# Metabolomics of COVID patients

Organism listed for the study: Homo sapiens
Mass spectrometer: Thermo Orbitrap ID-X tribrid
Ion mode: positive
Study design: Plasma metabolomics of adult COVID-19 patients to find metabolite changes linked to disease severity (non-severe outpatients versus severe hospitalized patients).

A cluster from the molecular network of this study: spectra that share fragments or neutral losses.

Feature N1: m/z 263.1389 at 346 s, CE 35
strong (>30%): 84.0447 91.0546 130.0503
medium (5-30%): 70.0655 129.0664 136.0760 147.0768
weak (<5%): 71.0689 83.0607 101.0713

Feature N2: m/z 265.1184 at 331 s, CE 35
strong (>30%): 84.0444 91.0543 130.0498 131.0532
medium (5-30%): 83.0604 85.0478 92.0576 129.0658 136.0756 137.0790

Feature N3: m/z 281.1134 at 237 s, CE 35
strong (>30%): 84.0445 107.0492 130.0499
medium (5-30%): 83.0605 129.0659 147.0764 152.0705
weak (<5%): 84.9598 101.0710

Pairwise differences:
N2 - N1: 1.9795 (+O -CH2)
N3 - N2: 15.9950 (+O)

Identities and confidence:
N2: Phenylacetylglutamine, NC(=O)CCC(NC(=O)Cc1ccccc1)C(=O)O; C13H16N2O4, [M+H]+. No standard was run.
N1: Ion formula probably C14H19N2O3+. Confidence 0.61.
N3: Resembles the [M+H]+ spectrum of a known compound (NC(=O)CCC(NC(=O)CCc1ccccc1)C(=O)O, m/z 279.1339); the precursor differs by +O -CH2. Ion C13H17N2O5+, neutral C13H16N2O5.
